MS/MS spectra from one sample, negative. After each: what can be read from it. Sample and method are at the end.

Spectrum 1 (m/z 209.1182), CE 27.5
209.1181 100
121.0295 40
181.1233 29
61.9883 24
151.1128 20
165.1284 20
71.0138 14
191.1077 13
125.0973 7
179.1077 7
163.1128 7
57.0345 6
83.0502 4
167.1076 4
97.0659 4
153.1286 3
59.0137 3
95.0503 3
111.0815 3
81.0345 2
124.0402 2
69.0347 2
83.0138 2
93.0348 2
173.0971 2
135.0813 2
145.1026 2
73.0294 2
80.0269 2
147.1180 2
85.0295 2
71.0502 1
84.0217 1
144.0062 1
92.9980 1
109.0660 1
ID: Composition C12H17O3-; not identified further. (p = 1.00).
Annotated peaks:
- 209.1181 C12H17O3- (precursor)
- 191.1077 C12H15O2-
- 181.1233 C11H17O2-
- 179.1077 C11H15O2-
- 173.0971 C12H13O-
- 167.1076 C10H15O2-
- 165.1284 C11H17O-
- 163.1128 C11H15O-
- 153.1286 C10H17O-
- 151.1128 C10H15O-
- 147.1180 C11H15-
- 145.1026 C11H13-
- 135.0813 C9H11O-
- 125.0973 C8H13O-
- 121.0295 C7H5O2-
- 111.0815 C7H11O-
- 97.0659 C6H9O-
- 95.0503 C6H7O-
- 93.0348 C6H5O-
- 85.0295 C4H5O2-
- 83.0502 C5H7O-
- 83.0138 C4H3O2-
- 81.0345 C5H5O-
- 73.0294 C3H5O2-
- 71.0138 C3H3O2-
- 69.0347 C4H5O-
- 59.0137 C2H3O2-
- 57.0345 C3H5O-

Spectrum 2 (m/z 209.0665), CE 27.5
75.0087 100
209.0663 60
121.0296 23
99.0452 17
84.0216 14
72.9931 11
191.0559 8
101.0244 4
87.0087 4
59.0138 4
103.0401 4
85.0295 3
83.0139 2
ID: Composition C7H13O7-; not identified further. (p = 1.00).
Annotated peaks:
- 209.0663 C7H13O7- (precursor)
- 191.0559 C7H11O6-
- 101.0244 C4H5O3-
- 99.0452 C5H7O2-
- 87.0087 C3H3O3-
- 75.0087 C2H3O3-
- 72.9931 C2HO3-

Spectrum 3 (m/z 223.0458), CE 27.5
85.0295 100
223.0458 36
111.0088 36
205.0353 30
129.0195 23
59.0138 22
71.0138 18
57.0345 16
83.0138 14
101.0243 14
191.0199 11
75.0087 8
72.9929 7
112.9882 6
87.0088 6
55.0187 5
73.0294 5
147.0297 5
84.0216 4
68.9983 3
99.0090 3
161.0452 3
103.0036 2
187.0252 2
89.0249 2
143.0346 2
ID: Ion C7H11O8-, likely [M-H]- of C7H12O8; structure open. Likely class: Organooxygen compounds. (p = 0.99).
Annotated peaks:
- 223.0458 C7H11O8- (precursor)
- 205.0353 C7H9O7-
- 191.0199 C6H7O7-
- 147.0297 C5H7O5-
- 129.0195 C5H5O4-
- 112.9882 C4HO4-
- 111.0088 C5H3O3-
- 101.0243 C4H5O3-
- 87.0088 C3H3O3-
- 85.0295 C4H5O2-
- 83.0138 C4H3O2-
- 75.0087 C2H3O3-
- 73.0294 C3H5O2-
- 72.9929 C2HO3-
- 71.0138 C3H3O2-
- 59.0138 C2H3O2-
- 57.0345 C3H5O-
- 55.0187 C3H3O-
Possible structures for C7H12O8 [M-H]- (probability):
- 2,3,5-trihydroxy-4-methoxyhexanedioic acid, COC(C(O)C(=O)O)C(O)C(O)C(=O)O: 40%
- 2,3,5,6-tetrahydroxyheptanedioic acid, O=C(O)C(O)C(O)CC(O)C(O)C(=O)O: 5%
- 2,3,4,5-tetrahydroxy-3-methylhexanedioic acid, CC(O)(C(O)C(=O)O)C(O)C(O)C(=O)O: 4%
- 2,3,4,5-tetrahydroxy-2-methylhexanedioic acid, CC(O)(C(=O)O)C(O)C(O)C(O)C(=O)O: 3%
- none of these: 48%

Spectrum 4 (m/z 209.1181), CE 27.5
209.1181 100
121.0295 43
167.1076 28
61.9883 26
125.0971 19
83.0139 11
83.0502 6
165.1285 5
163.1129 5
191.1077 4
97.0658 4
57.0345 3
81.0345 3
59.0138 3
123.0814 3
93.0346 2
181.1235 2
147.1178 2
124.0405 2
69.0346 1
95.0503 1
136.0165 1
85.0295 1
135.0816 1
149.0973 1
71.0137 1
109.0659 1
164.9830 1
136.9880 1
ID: Composition C12H17O3-; not identified further. (p = 1.00).
Annotated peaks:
- 209.1181 C12H17O3- (precursor)
- 191.1077 C12H15O2-
- 181.1235 C11H17O2-
- 167.1076 C10H15O2-
- 165.1285 C11H17O-
- 163.1129 C11H15O-
- 125.0971 C8H13O-
- 123.0814 C8H11O-
- 121.0295 C7H5O2-
- 97.0658 C6H9O-
- 93.0346 C6H5O-
- 83.0502 C5H7O-
- 83.0139 C4H3O2-
- 81.0345 C5H5O-
- 59.0138 C2H3O2-
- 57.0345 C3H5O-

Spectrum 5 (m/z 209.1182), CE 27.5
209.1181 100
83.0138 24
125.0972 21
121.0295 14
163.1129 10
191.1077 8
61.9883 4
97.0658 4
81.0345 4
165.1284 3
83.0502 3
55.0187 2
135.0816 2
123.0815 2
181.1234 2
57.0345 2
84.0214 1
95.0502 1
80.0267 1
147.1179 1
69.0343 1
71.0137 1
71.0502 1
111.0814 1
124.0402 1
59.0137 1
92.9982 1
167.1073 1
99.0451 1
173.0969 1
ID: Composition C12H17O3-; not identified further. (p = 1.00).
Annotated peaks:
- 209.1181 C12H17O3- (precursor)
- 191.1077 C12H15O2-
- 181.1234 C11H17O2-
- 165.1284 C11H17O-
- 163.1129 C11H15O-
- 135.0816 C9H11O-
- 125.0972 C8H13O-
- 123.0815 C8H11O-
- 121.0295 C7H5O2-
- 97.0658 C6H9O-
- 95.0502 C6H7O-
- 83.0502 C5H7O-
- 83.0138 C4H3O2-
- 81.0345 C5H5O-
- 57.0345 C3H5O-
- 55.0187 C3H3O-

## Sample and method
Study organism: Robinia pseudoacacia
Acquired on: Q Exactive
Title: Reference metabolome of Robinia pseudoacacia, several tissues, redundant spectra removed
